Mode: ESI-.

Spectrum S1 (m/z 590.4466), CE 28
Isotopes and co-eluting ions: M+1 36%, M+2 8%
590.4464 100 (precursor),
350.2382 4 (C17H36NO4S-),
333.2119 3 (C17H33O4S-),
378.2325 1 (C18H36NO5S-),
80.9650 1 (HO3S-),
336.2238 1,
257.2122 1 (C15H29O3-),
300.9793 1,
317.2139 1 (C20H29O3-),
332.2272 1 (C17H34NO3S-)
ID: Ion formula C32H64NO6S-; adduct and structure open. Likely class: Fatty Acyls. tR 464 s.

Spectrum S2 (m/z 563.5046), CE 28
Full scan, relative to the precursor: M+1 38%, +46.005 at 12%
563.5048 100 (precursor),
521.4939 6 (C34H65O3- (loss of C2H2O)),
519.5173 4 (C35H67O2- (loss of CO2)),
507.4775 4 (C33H63O3- (loss of C3H4O)),
503.4838 4 (C34H63O2- (loss of C2H4O2)),
73.0288 3 (C3H5O2-),
545.4972 3,
535.5096 3 (C35H67O3- (loss of CO)),
517.5012 3 (C35H65O2- (loss of CH2O2)),
491.4807 2,
447.4558 2,
214.0204 2,
59.0140 2 (C2H3O2-),
300.9556 1,
501.4993 1,
475.4858 1,
57.0347 1 (C3H5O-),
140.8840 1,
213.9989 1,
530.1566 1,
71.0132 1 (C3H3O2-),
55.9494 1,
70.9413 1
ID: Ion formula C36H67O4-; adduct and structure open. tR 472 s.

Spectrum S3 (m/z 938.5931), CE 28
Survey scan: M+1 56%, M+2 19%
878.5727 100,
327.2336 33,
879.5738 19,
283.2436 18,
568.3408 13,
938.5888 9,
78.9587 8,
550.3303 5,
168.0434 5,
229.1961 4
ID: Unknown. tR 469 s.

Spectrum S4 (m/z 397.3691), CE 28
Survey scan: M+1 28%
397.3704 100 (precursor),
351.3645 24 (C24H47O- (loss of CH2O2)),
59.0142 8 (C2H3O2-),
73.0290 2 (C3H5O2-),
352.3674 2,
300.9873 2,
300.9498 1,
57.0347 1 (C3H5O-),
83.0501 1 (C5H7O-),
87.0092 1 (C3H3O3-),
146.9124 1,
282.3164 1,
286.2693 1,
152.8454 1
ID: Ion formula C25H49O3-; adduct and structure open. Likely class: Fatty Acyls. tR 472 s.

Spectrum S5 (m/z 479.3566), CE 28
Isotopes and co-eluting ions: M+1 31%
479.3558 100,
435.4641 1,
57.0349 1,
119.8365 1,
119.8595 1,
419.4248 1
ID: No confident match or formula. tR 459 s.

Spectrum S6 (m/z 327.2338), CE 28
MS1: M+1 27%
327.2328 100 (precursor),
283.2439 53 (C21H31- (loss of CO2)),
281.2493 53,
59.0141 26 (C2H3O2-),
87.0088 9,
229.1962 7 (C17H25- (loss of C5H6O2)),
309.2434 7,
300.9492 7,
57.0348 7 (C3H5O-),
83.0500 4 (C5H7O-),
283.1552 4,
97.0661 4 (C6H9O-),
281.2819 4,
99.0455 3 (C5H7O2-),
239.1646 3,
283.1902 3,
284.2466 3,
282.2511 3,
73.0286 3,
150.8640 2
ID: Ion formula C22H31O2-; adduct and structure open. Likely class: Fatty Acyls. Possibly formed in the source. tR 458 s.

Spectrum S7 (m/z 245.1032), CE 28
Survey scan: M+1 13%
87.0089 100 (C3H3O3- (loss of C8H14O3)),
245.1031 98 (precursor),
185.0821 36 (C9H13O4- (loss of C2H4O2)),
59.0141 34 (C2H3O2- (loss of C9H14O4)),
183.1025 18 (C10H15O3- (loss of CH2O3)),
143.0715 14 (C7H11O3- (loss of C4H6O3)),
201.1136 12 (C10H17O4- (loss of CO2)),
97.0662 9 (C6H9O- (loss of C5H8O5)),
215.8706 7,
113.0617 6 (C6H9O2- (loss of C5H8O4)),
71.0130 5 (C3H3O2- (loss of C8H14O4)),
99.0453 5 (C5H7O2- (loss of C6H10O4)),
57.0348 5 (C3H5O- (loss of C8H12O5)),
201.0777 4 (C9H13O5- (loss of C2H4O)),
227.0919 4 (C11H15O5- (loss of H2O)),
73.0288 4 (C3H5O2- (loss of C8H12O4)),
125.0615 4 (C7H9O2- (loss of C4H8O4)),
111.0458 4,
93.9571 3,
72.9923 3
ID: Ion formula C11H17O6-; adduct and structure open. tR 463 s.

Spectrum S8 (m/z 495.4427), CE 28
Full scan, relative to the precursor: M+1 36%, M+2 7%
495.4427 100 (precursor),
477.4319 21 (C31H57O3- (loss of H2O)),
433.4425 11 (C30H57O- (loss of CH2O3)),
55.0497 2,
478.4354 2,
55.0531 1,
78.9587 1,
434.4442 1,
140.0119 1,
61.9881 1,
123.8691 1
ID: Ion C31H59O4-, likely [M-H]- of C31H60O4; structure open. Likely class: Fatty Acyls. tR 453 s.

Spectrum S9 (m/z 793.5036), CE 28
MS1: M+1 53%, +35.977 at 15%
255.2333 100 (C16H31O2-),
793.5049 52 (precursor),
327.2343 22 (C22H31O2-),
283.2439 11 (C21H31-),
256.2362 6,
152.9960 6 (C3H6O5P-),
59.0141 4
ID: PG 16:0_22:6, C44H75O10P, [M-H]-; phosphatidylglycerol (or its isomer BMP) by its class-specific fragments. Double-bond positions are not determined. tR 471 s.

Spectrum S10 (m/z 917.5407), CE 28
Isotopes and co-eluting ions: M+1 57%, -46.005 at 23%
917.5450 100 (precursor),
283.2646 47 (C18H35O2-),
241.0121 41 (C6H10O8P-),
78.9586 21 (O3P-),
152.9961 17 (C3H6O5P-),
899.5381 13,
317.2126 7 (C20H29O3-),
789.4122 7,
581.3094 7 (C27H50O11P-),
223.0018 7 (C6H8O7P-),
419.2566 6 (C21H40O6P-),
297.0396 6 (C9H14O9P-),
96.9699 5 (H2O4P-),
259.0228 5 (C6H12O9P-),
599.3207 4 (C27H52O12P-),
101.9492 4,
273.2241 4,
300.9660 4,
163.1137 4 (C11H15O-),
315.0503 4,
83.0500 3 (C5H7O-),
207.1036 3 (C12H15O3-),
129.0562 3 (C6H9O3-),
284.2668 3,
857.6074 3,
371.0764 2,
69.0338 2 (C4H5O-),
900.5359 2
ID: Ion formula C47H82O15P-; adduct and structure open. Likely class: Glycerophospholipids. tR 458 s.

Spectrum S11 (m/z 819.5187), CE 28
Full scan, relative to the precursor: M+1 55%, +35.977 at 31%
279.2333 100 (C18H31O2-),
819.5194 50 (precursor),
329.2495 45 (C22H33O2-),
280.2371 7,
152.9961 5 (C3H6O5P-),
330.2522 4,
285.2588 4
ID: [M-H]- of PG 18:2_22:5, C46H77O10P (rule-based lipid annotation). Chain lengths come from the fragments; sn-positions and double-bond positions are open. tR 462 s.

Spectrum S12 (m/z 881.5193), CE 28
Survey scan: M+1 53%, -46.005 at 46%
881.5203 100 (precursor),
279.2335 59 (C18H31O2-),
241.0123 40 (C6H10O8P-),
303.2340 36 (C20H31O2-),
78.9587 18 (O3P-),
152.9962 17 (C3H6O5P-),
223.0015 10 (C6H8O7P-),
415.2262 7 (C21H36O6P-),
96.9700 6 (H2O4P-),
577.2795 5 (C27H46O11P-),
259.2439 4 (C19H31-),
297.0394 4 (C9H14O9P-),
259.0234 4 (C6H12O9P-),
280.2373 3,
97.9467 3,
315.0505 3 (C16H11O7-),
281.2506 3,
304.2372 3,
595.2885 2
ID: Head-group and chain ions give phosphatidylinositol: PI 18:2_20:4, C47H79O13P, [M-H]-. tR 474 s.

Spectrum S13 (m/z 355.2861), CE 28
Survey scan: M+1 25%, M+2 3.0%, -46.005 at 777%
309.2808 100 (C20H37O2- (loss of CH2O2)),
310.2839 5,
355.2893 3 (precursor)
ID: Ion formula C21H39O4-; adduct and structure open. tR 460 s.

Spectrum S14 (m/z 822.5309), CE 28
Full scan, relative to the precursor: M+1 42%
822.5283 100 (precursor),
283.2648 68 (C18H35O2-),
281.2495 25 (C18H33O2-),
61.9882 24,
255.2337 17 (C16H31O2-),
213.0676 13,
140.0120 12 (C2H7NO4P-),
359.2230 11 (C22H31O4-),
78.9585 10 (O3P-),
196.0379 9 (C5H11NO5P-),
59.0140 8 (C2H3O2-),
762.5555 7,
152.9965 6 (C3H6O5P-),
97.0658 6 (C6H9O-),
361.2399 5 (C22H33O4-),
297.2445 5 (C18H33O3-),
480.3134 5 (C30H42NO4-),
300.9566 5,
113.0609 5 (C6H9O2-),
283.2308 4,
341.2137 4 (C22H29O3-),
298.2487 4,
127.0768 4 (C7H11O2-),
109.0656 4 (C7H9O-),
256.2353 4,
97.0302 3 (C5H5O2-),
96.9696 3 (H2O4P-),
57.0347 3 (C3H5O-)
ID: Ion formula C45H77NO10P-; adduct and structure open. Likely class: Glycerophospholipids. tR 453 s.

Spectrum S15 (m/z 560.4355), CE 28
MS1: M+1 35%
560.4358 100 (precursor),
319.1955 2 (C16H31O4S-),
80.9649 2 (HO3S-),
333.2114 1 (C17H33O4S-),
336.2207 1 (C16H34NO4S-),
300.9688 1,
79.9568 1,
140.1052 1,
140.1189 1
ID: Ion C31H62NO5S-, likely [M-H]- of C31H63NO5S; structure open. Likely class: Fatty Acyls. tR 467 s.
Ranked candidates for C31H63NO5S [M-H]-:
- 0.30 3-hydroxy-2-(pentadecanoylamino)hexadecane-1-sulfonic acid, CCCCCCCCCCCCCCC(=O)NC(CS(=O)(=O)O)C(O)CCCCCCCCCCCCC
- 0.03 CC(C)CCCCCCCCCCCC(=O)NC(CS(=O)(=O)O)C(O)CCCCCCCCCCC(C)C (in silico)
- 0.67 none of these

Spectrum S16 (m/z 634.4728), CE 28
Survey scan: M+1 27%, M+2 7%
634.4705 100 (precursor),
350.2377 29 (C17H36NO4S-),
392.2489 7 (C19H38NO5S-),
61.9882 3,
300.9770 2,
255.2328 2 (C16H31O2-),
366.2320 2 (C17H36NO5S-),
59.0141 1 (C2H3O2-),
351.2403 1,
350.2873 1,
333.2088 1
ID: Precursor ion composition C34H68NO7S-; no structure assigned. tR 452 s.

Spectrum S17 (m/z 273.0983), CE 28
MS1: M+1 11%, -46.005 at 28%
87.0088 100 (C3H3O3- (loss of C9H14O4)),
213.0771 66 (C10H13O5- (loss of C2H4O2)),
273.0982 54 (precursor),
59.0141 42 (C2H3O2-),
185.0818 17 (C9H13O4- (loss of C3H4O3)),
97.0662 15 (C6H9O- (loss of C6H8O6)),
169.0876 14 (C9H13O3- (loss of C3H4O4)),
57.0348 9 (C3H5O-),
99.0452 7 (C5H7O2- (loss of C7H10O5)),
127.0406 5 (C6H7O3- (loss of C6H10O4)),
125.0608 5 (C7H9O2- (loss of C5H8O5)),
125.0979 5 (C8H13O- (loss of C4H4O6)),
229.1085 5 (C11H17O5- (loss of CO2)),
213.1503 4,
231.0852 3,
109.0661 3,
85.0294 3,
211.1328 3,
171.0656 3,
129.0554 3,
215.0927 3
ID: Ion formula C12H17O7-; adduct and structure open. tR 463 s.

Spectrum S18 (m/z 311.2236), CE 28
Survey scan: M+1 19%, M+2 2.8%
311.2237 100 (precursor),
293.2127 22 (C18H29O3- (loss of H2O)),
171.1029 19 (C9H15O3- (loss of C9H16O)),
139.1131 12 (C9H15O- (loss of C9H16O3)),
213.2465 5,
211.1345 5 (C12H19O3- (loss of C6H12O)),
59.0142 2 (C2H3O2-),
300.9489 2,
193.1240 2 (C12H17O2- (loss of C6H14O2)),
113.0977 2 (C7H13O- (loss of C11H18O3)),
185.1190 2 (C10H17O3- (loss of C8H14O)),
300.9824 1,
167.1080 1 (C10H15O2- (loss of C8H16O2)),
137.0982 1 (C9H13O- (loss of C9H18O3)),
94.8873 1,
139.0777 1 (C8H11O2- (loss of C10H20O2))
ID: Ion formula C18H31O4-; adduct and structure open. Likely class: Fatty Acyls. tR 470 s.

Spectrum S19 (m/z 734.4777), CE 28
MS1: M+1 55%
277.2178 100 (C18H29O2-),
279.2332 52 (C18H31O2-),
734.4792 51 (precursor),
275.2021 12 (C18H27O2-),
140.0115 8 (C2H7NO4P-),
280.2357 7,
196.0379 6 (C5H11NO5P-),
278.2206 5,
78.9585 5 (O3P-),
277.1828 3
ID: phosphatidylethanolamine; PE 18:3_18:3; C41H70NO8P; [M-H]-. Chain lengths come from the fragments; sn-positions and double-bond positions are open. tR 470 s.

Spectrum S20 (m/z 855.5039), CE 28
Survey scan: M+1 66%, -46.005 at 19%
855.5047 100 (precursor),
253.2176 70 (C16H29O2-),
241.0121 44 (C6H10O8P-),
303.2338 43 (C20H31O2-),
78.9587 25 (O3P-),
152.9962 25 (C3H6O5P-),
223.0016 10 (C6H8O7P-),
389.2101 9 (C19H34O6P-),
551.2651 6 (C25H44O11P-),
96.9698 6 (H2O4P-),
297.0384 5 (C9H14O9P-),
259.0227 5 (C6H12O9P-),
329.2498 5 (C22H33O2-),
300.9647 4,
259.2428 4 (C19H31-),
254.2214 3,
95.0562 3,
304.2380 3,
769.4828 3,
315.0490 2,
569.2750 2
ID: phosphatidylinositol; PI 16:1_20:4; C45H77O13P; [M-H]-. tR 471 s.

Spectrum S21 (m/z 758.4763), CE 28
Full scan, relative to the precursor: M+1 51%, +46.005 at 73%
253.2176 100 (C16H29O2-),
758.4774 99 (precursor),
295.2282 37 (C18H31O3-),
281.2264 28 (C14H34O3P-),
325.2181 26 (C22H29O2-),
251.2021 23 (C16H27O2-),
235.1702 21 (C15H23O2-),
283.2676 20,
255.2337 20 (C16H31O2-),
327.2333 18 (C22H31O2-),
140.0120 17 (C2H7NO4P-),
698.4794 16,
78.9588 15 (O3P-),
196.0385 13 (C5H11NO5P-),
300.9552 12,
279.2347 11,
277.2175 10 (C18H29O2-),
59.0138 8 (C2H3O2-),
61.9878 7,
195.1378 6,
267.2323 6 (C17H31O2-),
450.2581 6,
254.2191 5,
350.2378 4,
100.9334 4,
227.1791 4,
280.2369 4,
268.2352 3
ID: Fragments are those of a phosphatidylethanolamine. Mass fits PE 16:2_22:6, C43H70NO8P, as [M-H]-. Double-bond positions are not determined. tR 473 s.

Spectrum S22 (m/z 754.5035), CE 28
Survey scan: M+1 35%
754.5029 100 (precursor),
255.2332 82 (C16H31O2-),
293.2131 34 (C18H29O3-),
319.2289 31 (C20H31O3-),
61.9883 23,
301.2187 21 (C20H29O2-),
281.2489 18 (C18H33O2-),
219.1392 15 (C14H19O2-),
257.2277 13 (C19H29-),
140.0120 12 (C2H7NO4P-),
279.2334 12 (C18H31O2-),
212.9446 11 (C3H2O9P-),
256.2367 10,
78.9584 9 (O3P-),
196.0382 9 (C5H11NO5P-),
59.0141 8 (C2H3O2-),
113.0973 8 (C7H13O-),
175.1493 7 (C13H19-),
300.9793 5,
295.2285 5 (C18H31O3-),
452.2789 5 (C21H43NO7P-),
255.2032 5,
57.0346 4 (C3H5O-),
121.1025 3,
300.9444 3,
303.2369 3,
401.8936 3,
203.1806 3
ID: Ion formula C41H73NO9P-; adduct and structure open. Likely class: Glycerophospholipids. tR 452 s.

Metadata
Organism: Mus musculus
MS platform: Thermo Q Exactive HF hybrid Orbitrap
Preparation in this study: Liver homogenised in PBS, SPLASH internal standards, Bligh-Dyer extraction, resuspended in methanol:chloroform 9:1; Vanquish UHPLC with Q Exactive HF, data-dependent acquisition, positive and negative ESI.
Run details: material: liver; medium: standard chow diet
Data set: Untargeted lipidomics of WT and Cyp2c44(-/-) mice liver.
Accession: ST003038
